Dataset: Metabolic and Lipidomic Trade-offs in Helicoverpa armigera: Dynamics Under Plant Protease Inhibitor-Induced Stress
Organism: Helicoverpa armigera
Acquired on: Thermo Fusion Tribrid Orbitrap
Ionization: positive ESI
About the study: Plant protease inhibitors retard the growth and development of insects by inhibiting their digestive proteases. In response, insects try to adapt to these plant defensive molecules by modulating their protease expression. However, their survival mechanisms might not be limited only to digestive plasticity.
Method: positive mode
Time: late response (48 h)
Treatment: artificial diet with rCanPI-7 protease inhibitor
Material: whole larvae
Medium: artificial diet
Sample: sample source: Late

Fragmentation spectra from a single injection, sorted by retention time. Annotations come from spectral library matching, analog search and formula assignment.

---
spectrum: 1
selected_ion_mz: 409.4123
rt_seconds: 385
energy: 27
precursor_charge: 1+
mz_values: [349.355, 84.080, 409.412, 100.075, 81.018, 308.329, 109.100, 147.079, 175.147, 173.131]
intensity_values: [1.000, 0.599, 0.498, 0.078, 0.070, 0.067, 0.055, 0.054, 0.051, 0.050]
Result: Ion formula C26H53N2O+; adduct and structure open. Confidence 0.95.
Peak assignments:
  409.412 precursor
  349.355 C23H45N2+ (loss of C3H8O)
  308.329 C21H42N+
  175.147 C13H19+
  173.131 C13H17+
  109.100 C8H13+
  100.075 C5H10NO+
  84.080 C5H10N+

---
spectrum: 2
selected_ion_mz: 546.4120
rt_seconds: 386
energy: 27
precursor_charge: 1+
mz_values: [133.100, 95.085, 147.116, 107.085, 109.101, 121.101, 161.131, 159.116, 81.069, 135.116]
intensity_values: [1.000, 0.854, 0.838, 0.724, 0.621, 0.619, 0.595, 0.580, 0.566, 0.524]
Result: Likely formula C33H52O5 ([M+NH4]+, ion C33H56NO5+). Confidence 0.94.
Peak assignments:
  161.131 C12H17+
  159.116 C12H15+
  147.116 C11H15+
  135.116 C10H15+
  133.100 C10H13+
  121.101 C9H13+
  109.101 C8H13+
  107.085 C8H11+
  95.085 C7H11+
  81.069 C6H9+

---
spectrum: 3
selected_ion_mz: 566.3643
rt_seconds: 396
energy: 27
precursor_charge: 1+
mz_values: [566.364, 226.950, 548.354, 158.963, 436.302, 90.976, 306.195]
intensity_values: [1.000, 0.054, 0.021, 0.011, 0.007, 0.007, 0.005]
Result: Unassigned.

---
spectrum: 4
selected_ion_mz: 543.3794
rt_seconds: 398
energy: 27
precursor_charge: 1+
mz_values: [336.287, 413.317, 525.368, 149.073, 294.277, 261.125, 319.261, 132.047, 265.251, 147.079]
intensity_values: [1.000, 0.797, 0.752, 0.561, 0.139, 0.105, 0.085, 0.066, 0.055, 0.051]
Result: Likely formula C29H54N2O5S ([M+H]+, ion C29H55N2O5S+). Confidence 0.95.
Structure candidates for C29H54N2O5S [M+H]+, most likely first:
  0.17 CCCCCCCCC=CCCCCCCCC(=O)SCCNC(=O)CCNC(=O)C(O)C(C)(C)CO (in silico)
  0.83 something else
Peak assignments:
  525.368 C29H53N2O4S+ (loss of H2O)
  413.317 C23H45N2O2S+
  336.287 C21H38NO2+
  319.261 C21H35O2+
  294.277 C19H36NO+
  265.251 C18H33O+
  149.073 C5H13N2OS+
  147.079 C10H11O+
  132.047 C5H10NOS+

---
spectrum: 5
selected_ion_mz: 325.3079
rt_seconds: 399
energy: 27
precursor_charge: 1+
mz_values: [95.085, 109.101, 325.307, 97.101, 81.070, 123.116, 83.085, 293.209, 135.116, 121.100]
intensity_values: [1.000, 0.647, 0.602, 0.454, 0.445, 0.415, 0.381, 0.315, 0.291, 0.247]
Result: Ion formula C21H41O2+; adduct and structure open. Confidence 1.00.
Peak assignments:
  325.307 precursor
  135.116 C10H15+
  123.116 C9H15+
  121.100 C9H13+
  109.101 C8H13+
  97.101 C7H13+
  95.085 C7H11+
  83.085 C6H11+
  81.070 C6H9+

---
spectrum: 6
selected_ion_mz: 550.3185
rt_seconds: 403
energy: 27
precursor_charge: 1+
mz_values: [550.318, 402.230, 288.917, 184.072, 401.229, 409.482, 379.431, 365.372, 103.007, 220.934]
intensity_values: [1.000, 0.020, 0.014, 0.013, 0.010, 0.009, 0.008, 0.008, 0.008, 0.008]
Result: Not annotated.

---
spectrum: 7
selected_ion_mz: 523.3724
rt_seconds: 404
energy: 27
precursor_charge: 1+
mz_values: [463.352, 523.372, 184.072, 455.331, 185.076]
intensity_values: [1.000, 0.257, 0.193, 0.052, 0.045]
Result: Likely formula C32H52O4 ([M+Na]+, ion C32H52NaO4+). Confidence 0.92.
Peak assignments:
  523.372 precursor
  463.352 C30H48NaO2+ (loss of C2H4O2)
  184.072 C9H12O4+•

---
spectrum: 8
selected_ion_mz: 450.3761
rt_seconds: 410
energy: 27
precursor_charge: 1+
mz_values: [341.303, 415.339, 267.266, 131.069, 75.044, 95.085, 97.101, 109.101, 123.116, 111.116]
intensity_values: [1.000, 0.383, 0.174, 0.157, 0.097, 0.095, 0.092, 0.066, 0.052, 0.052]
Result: Likely formula C24H48O6 ([M+NH4]+, ion C24H52NO6+). Class: Glycerolipids. Confidence 1.00.
Structure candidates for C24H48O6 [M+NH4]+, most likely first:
  0.49 3-(2,3-Dihydroxypropoxy)-2-hydroxypropyl stearate, CCCCCCCCCCCCCCCCCC(=O)OCC(O)COCC(O)CO
  0.09 CCCCCCCCCCCCCCCCCC(=O)OC(CO)COCC(O)CO
  0.07 CC(C)CCCCCCCCCCCCCCC(=O)OCC(O)COCC(O)CO
  0.04 [2-(2,3-dihydroxypropoxy)-3-hydroxypropyl] octadecanoate, CCCCCCCCCCCCCCCCCC(=O)OCC(CO)OCC(O)CO
  0.31 something else
Peak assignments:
  415.339 C24H47O5+ (loss of H2O + NH3)
  341.303 C21H41O3+
  131.069 C6H11O3+
  123.116 C9H15+
  111.116 C8H15+
  109.101 C8H13+
  97.101 C7H13+
  95.085 C7H11+
  75.044 C3H7O2+

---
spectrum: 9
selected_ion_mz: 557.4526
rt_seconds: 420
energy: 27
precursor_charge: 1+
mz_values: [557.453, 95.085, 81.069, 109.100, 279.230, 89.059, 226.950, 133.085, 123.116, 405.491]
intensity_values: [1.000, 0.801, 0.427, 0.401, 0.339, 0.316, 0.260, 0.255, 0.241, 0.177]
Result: Ion formula C36H61O4+; adduct and structure open. Confidence 1.00.
Peak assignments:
  557.453 precursor
  279.230 C18H31O2+
  123.116 C9H15+
  109.100 C8H13+
  95.085 C7H11+
  81.069 C6H9+

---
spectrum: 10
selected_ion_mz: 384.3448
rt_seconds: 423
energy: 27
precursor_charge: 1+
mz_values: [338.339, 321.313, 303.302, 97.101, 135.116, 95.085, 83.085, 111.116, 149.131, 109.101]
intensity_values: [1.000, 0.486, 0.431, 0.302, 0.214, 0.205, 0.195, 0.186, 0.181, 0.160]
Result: Likely formula C23H45NO3 ([M+H]+, ion C23H46NO3+). Confidence 0.93.
Structure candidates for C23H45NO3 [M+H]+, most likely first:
  0.13 23-amino-23-oxotricosanoic acid, NC(=O)CCCCCCCCCCCCCCCCCCCCCC(=O)O
  0.87 something else
Peak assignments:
  338.339 C22H44NO+ (loss of CH2O2)
  321.313 C22H41O+ (loss of CH5NO2)
  303.302 C22H39+ (loss of CH7NO3)
  149.131 C11H17+
  135.116 C10H15+
  111.116 C8H15+
  109.101 C8H13+
  97.101 C7H13+
  95.085 C7H11+
  83.085 C6H11+

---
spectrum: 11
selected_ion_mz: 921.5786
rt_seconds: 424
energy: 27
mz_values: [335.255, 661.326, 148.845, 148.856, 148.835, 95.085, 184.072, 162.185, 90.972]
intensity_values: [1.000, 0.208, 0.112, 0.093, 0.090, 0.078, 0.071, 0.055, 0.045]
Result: Unassigned.

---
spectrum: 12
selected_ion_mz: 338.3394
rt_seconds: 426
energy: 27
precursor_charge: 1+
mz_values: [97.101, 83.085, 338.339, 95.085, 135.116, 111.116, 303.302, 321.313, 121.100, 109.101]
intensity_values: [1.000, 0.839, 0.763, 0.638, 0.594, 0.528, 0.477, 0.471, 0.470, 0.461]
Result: Ion formula C22H44NO+; adduct and structure open. Class: Fatty Acyls. May be an in-source fragment. Confidence 1.00. Co-elutes with 10, which gives this ion as a fragment: possibly formed in the source.
Peak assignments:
  338.339 precursor
  321.313 C22H41O+ (loss of NH3)
  303.302 C22H39+ (loss of H2O + NH3)
  135.116 C10H15+
  121.100 C9H13+
  111.116 C8H15+
  109.101 C8H13+
  97.101 C7H13+
  95.085 C7H11+
  83.085 C6H11+

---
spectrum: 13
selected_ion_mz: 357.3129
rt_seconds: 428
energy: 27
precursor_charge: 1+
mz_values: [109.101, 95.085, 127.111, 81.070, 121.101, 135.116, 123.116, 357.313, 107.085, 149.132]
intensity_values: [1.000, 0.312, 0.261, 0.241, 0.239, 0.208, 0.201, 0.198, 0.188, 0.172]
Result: Ion formula C25H41O+; adduct and structure open. Confidence 0.99.
Peak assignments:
  357.313 precursor
  149.132 C11H17+
  135.116 C10H15+
  127.111 C8H15O+
  123.116 C9H15+
  121.101 C9H13+
  109.101 C8H13+
  107.085 C8H11+
  95.085 C7H11+
  81.070 C6H9+

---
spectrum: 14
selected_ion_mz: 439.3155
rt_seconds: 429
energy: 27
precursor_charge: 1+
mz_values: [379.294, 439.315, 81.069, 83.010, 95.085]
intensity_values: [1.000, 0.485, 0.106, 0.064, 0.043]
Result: Likely formula C27H44O3 ([M+Na]+, ion C27H44NaO3+). Confidence 0.95.
Structure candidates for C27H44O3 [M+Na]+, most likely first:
  0.20 CC(=O)OCC=C(C)CCC=C(C)CCC(=O)C(C)CCC=C(C)CCC=C(C)C
  0.05 CC(=O)OCC=C(C)CCC=C(C)C(O)CC=C(C)CCC=C(C)CCC=C(C)C
  0.75 something else
Peak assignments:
  439.315 precursor
  379.294 C25H40NaO+ (loss of C2H4O2)
  95.085 C7H11+
  83.010 C2H4NaO2+
  81.069 C6H9+

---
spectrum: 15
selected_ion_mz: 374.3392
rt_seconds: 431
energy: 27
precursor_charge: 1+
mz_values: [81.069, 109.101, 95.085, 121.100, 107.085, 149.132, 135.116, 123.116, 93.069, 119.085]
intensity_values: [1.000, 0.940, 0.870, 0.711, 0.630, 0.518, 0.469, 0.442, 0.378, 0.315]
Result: Ion formula C25H44NO+; adduct and structure open. Confidence 0.99.
Peak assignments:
  149.132 C11H17+
  135.116 C10H15+
  123.116 C9H15+
  121.100 C9H13+
  119.085 C9H11+
  109.101 C8H13+
  107.085 C8H11+
  95.085 C7H11+
  93.069 C7H9+
  81.069 C6H9+

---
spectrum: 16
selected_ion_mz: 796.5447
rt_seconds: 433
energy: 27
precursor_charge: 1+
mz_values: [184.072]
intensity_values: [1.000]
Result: Likely formula C44H78NO9P ([M+H]+, ion C44H79NO9P+). Confidence 0.96.
Peak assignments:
  184.072 C5H15NO4P+

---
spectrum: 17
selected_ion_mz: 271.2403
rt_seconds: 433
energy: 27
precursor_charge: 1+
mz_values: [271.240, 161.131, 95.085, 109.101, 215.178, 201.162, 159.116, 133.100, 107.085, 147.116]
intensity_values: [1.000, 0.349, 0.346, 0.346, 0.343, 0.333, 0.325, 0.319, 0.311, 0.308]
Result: Ion formula C20H31+; adduct and structure open. Confidence 1.00.
Peak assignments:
  271.240 precursor
  215.178 C16H23+ (loss of C4H8)
  201.162 C15H21+ (loss of C5H10)
  161.131 C12H17+
  159.116 C12H15+
  147.116 C11H15+
  133.100 C10H13+
  109.101 C8H13+
  107.085 C8H11+
  95.085 C7H11+

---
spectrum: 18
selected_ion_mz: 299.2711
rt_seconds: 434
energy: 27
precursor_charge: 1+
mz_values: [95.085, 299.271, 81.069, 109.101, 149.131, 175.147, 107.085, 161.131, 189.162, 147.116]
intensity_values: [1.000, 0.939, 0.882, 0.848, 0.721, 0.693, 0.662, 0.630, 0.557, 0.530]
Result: Ion formula C22H35+; adduct and structure open. Confidence 0.98.
Peak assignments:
  299.271 precursor
  189.162 C14H21+
  175.147 C13H19+
  161.131 C12H17+
  149.131 C11H17+
  147.116 C11H15+
  109.101 C8H13+
  107.085 C8H11+
  95.085 C7H11+
  81.069 C6H9+

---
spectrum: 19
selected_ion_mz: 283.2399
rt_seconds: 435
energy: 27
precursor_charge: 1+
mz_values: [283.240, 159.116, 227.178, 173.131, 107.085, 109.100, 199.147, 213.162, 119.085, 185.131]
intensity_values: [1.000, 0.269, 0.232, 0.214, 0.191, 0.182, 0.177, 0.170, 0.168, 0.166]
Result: Ion formula C21H31+; adduct and structure open. Confidence 0.95.
Peak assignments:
  283.240 precursor
  227.178 C17H23+ (loss of C4H8)
  213.162 C16H21+ (loss of C5H10)
  199.147 C15H19+ (loss of C6H12)
  185.131 C14H17+ (loss of C7H14)
  173.131 C13H17+
  159.116 C12H15+
  119.085 C9H11+
  109.100 C8H13+
  107.085 C8H11+

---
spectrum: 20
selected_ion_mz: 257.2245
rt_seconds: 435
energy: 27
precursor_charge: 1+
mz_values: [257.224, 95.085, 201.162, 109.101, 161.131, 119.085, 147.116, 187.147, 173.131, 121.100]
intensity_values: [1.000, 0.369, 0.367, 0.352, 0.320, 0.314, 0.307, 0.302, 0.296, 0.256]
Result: Ion formula C19H29+; adduct and structure open. Confidence 1.00.
Structure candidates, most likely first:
  0.08 Androstane-3,17-diol, CC12CCC3C(CCC4CC(O)CCC43C)C1CCC2O as [M+H-2H2O]+
  0.08 CC12CCCC1C1CC=C3CC(O)CCC3(C)C1CC2 as [M+H-H2O]+
  0.08 CC12CCCC=C1CCC1C2CCC2(C)C(O)CCC12 as [M+H-H2O]+
  0.76 something else
Peak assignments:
  257.224 precursor
  201.162 C15H21+ (loss of C4H8)
  187.147 C14H19+ (loss of C5H10)
  173.131 C13H17+ (loss of C6H12)
  161.131 C12H17+ (loss of C7H12)
  147.116 C11H15+
  121.100 C9H13+
  119.085 C9H11+
  109.101 C8H13+
  95.085 C7H11+

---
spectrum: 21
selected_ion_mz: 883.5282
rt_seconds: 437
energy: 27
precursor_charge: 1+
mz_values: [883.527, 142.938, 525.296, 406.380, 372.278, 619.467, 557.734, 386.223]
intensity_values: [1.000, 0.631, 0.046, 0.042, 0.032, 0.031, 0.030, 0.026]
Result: Unassigned.

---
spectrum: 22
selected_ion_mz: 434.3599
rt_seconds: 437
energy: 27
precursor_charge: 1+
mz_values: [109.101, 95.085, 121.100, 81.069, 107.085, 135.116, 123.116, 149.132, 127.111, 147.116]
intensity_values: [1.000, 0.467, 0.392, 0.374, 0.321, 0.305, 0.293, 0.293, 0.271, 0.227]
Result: Likely formula C27H44O3 ([M+NH4]+, ion C27H48NO3+). Confidence 0.75.
Structure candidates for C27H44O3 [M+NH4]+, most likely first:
  0.11 Secalciferol, C=C1CCC(O)CC1=CC=C1CCCC2(C)C1CCC2C(C)CCC(O)C(C)(C)O
  0.89 something else
Peak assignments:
  149.132 C11H17+
  147.116 C11H15+
  135.116 C10H15+
  127.111 C8H15O+
  123.116 C9H15+
  121.100 C9H13+
  109.101 C8H13+
  107.085 C8H11+
  95.085 C7H11+
  81.069 C6H9+

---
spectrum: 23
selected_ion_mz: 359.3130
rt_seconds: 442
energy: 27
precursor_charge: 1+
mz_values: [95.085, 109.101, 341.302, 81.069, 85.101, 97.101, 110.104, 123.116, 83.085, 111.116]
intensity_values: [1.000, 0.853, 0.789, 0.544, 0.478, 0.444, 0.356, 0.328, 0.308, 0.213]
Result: [M+H]+ of C21H42O4. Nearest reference: MG 18:0; the fit is partial. Branching and the place of the chain on the backbone are not determined.
Peak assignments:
  341.302 C21H41O3+ (loss of H2O)
  123.116 C9H15+
  111.116 C8H15+
  109.101 C8H13+
  97.101 C7H13+
  95.085 C7H11+
  85.101 C6H13+
  83.085 C6H11+
  81.069 C6H9+

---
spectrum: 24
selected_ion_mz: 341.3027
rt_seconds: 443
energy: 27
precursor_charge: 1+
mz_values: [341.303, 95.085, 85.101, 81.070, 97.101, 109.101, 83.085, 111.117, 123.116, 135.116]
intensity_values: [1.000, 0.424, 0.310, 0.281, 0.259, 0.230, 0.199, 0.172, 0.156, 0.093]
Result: Ion formula C21H41O3+; adduct and structure open. Class: Glycerolipids. May be an in-source fragment. Confidence 1.00.
Peak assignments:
  341.303 precursor
  135.116 C10H15+
  123.116 C9H15+
  111.117 C8H15+
  109.101 C8H13+
  97.101 C7H13+
  95.085 C7H11+
  85.101 C6H13+
  83.085 C6H11+
  81.070 C6H9+

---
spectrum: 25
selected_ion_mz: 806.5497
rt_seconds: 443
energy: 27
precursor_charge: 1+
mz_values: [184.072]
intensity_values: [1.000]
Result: Ion formula C42H81NO11P+; adduct and structure open. Class: Glycerophospholipids. Confidence 0.96.
Peak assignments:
  184.072 C5H15NO4P+

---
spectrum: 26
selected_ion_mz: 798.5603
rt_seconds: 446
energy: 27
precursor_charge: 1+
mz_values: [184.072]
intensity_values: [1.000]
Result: [M+H]+ of PC 36:4;O, C44H80NO9P. Confidence 0.98.
Peak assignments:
  184.072 C5H15NO4P+

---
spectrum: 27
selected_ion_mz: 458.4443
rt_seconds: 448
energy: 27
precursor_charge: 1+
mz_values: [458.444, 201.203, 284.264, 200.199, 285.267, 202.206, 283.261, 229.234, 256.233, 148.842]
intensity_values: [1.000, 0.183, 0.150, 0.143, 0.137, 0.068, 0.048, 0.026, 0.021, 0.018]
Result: Not annotated.

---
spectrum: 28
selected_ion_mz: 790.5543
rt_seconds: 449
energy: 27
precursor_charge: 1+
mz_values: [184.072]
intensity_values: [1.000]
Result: Likely formula C42H80NO10P ([M+H]+, ion C42H81NO10P+). Class: Glycerophospholipids. Confidence 0.94.
Peak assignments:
  184.072 C5H15NO4P+

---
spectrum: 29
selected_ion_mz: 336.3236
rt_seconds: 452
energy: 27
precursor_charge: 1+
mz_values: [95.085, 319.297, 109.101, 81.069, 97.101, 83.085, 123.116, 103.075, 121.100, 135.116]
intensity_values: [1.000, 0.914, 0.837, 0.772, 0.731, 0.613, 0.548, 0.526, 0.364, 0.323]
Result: Likely formula C22H41NO ([M+H]+, ion C22H42NO+). Confidence 0.95.
Peak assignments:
  319.297 C22H39O+ (loss of NH3)
  135.116 C10H15+
  123.116 C9H15+
  121.100 C9H13+
  109.101 C8H13+
  97.101 C7H13+
  95.085 C7H11+
  83.085 C6H11+
  81.069 C6H9+

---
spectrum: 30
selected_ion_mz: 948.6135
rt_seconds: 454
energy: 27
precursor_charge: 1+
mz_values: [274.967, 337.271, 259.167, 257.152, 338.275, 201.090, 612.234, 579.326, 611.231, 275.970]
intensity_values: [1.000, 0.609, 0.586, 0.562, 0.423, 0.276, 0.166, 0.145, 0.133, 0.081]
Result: Unknown.

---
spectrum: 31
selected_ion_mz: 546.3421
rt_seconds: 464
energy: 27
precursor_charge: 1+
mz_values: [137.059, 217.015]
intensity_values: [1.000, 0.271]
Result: Likely formula C28H48O7S ([M+NH4]+, ion C28H52NO7S+). Confidence 0.98.
Peak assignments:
  217.015 C8H9O5S+
  137.059 C8H9O2+

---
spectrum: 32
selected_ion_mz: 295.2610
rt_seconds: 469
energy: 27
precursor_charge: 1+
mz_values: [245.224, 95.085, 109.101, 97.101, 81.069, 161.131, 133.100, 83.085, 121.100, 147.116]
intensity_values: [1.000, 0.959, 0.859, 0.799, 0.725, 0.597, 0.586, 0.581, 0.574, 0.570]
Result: Ion formula C19H35O2+; adduct and structure open. Confidence 1.00.
Peak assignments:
  245.224 C18H29+ (loss of CH6O2)
  161.131 C12H17+
  147.116 C11H15+
  133.100 C10H13+
  121.100 C9H13+
  109.101 C8H13+
  97.101 C7H13+
  95.085 C7H11+
  83.085 C6H11+
  81.069 C6H9+

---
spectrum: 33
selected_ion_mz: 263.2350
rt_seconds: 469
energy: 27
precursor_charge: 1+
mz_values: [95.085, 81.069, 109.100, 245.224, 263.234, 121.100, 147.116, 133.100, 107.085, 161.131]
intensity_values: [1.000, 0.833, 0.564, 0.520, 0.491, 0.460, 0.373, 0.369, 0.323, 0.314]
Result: Ion formula C18H31O+; adduct and structure open. Class: Fatty Acyls. May be an in-source fragment. Confidence 1.00.
Peak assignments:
  263.234 precursor
  245.224 C18H29+ (loss of H2O)
  161.131 C12H17+
  147.116 C11H15+
  133.100 C10H13+
  121.100 C9H13+
  109.100 C8H13+
  107.085 C8H11+
  95.085 C7H11+
  81.069 C6H9+

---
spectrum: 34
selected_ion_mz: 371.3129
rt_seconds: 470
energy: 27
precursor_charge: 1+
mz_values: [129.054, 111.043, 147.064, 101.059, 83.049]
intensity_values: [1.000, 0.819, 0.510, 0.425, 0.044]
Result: [M+H]+, C22H42O4, CCCCC(CC)COC(=O)CCCCC(=O)OCC(CC)CCCC, Di(2-ethylhexyl) adipate [level 2].
Peak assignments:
  147.064 C6H11O4+
  129.054 C6H9O3+
  111.043 C6H7O2+
  101.059 C5H9O2+
  83.049 C5H7O+

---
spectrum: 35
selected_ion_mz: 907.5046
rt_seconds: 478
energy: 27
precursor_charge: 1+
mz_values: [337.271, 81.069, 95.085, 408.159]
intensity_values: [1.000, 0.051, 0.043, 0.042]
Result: Not annotated.

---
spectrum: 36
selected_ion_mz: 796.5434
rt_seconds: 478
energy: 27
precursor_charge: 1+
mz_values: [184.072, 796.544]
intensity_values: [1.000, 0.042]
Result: Likely formula C44H78NO9P ([M+H]+, ion C44H79NO9P+). Class: Glycerophospholipids. Confidence 0.96.
Peak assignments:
  796.544 precursor
  184.072 C5H15NO4P+

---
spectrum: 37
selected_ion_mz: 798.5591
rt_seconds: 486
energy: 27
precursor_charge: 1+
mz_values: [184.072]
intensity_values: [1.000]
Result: [M+H]+ of PC 36:4;O, C44H80NO9P. Confidence 0.98.
Peak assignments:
  184.072 C5H15NO4P+

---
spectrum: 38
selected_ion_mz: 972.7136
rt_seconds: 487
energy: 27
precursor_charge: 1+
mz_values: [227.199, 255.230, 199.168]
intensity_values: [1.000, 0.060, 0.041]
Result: Likely formula C50H98O16 ([M+NH4]+, ion C50H102NO16+). Confidence 0.93.
Structure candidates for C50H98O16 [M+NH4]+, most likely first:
  0.30 CCCCCCCCCCCC(=O)OCCOCCOCCOCCOCCOCCOCCOCCOCCOCCOCCOCCOCCOC(=O)CCCCCCCCCCC
  0.08 CCCCCCCCCCCCCC(=O)OCCOCCOCCOCCOCCOCCOCCOCCOCCOCCOCCOCCOCCOC(=O)CCCCCCCCC (in silico)
  0.62 something else
Peak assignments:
  255.230 C16H31O2+
  227.199 C14H27O2+
  199.168 C12H23O2+
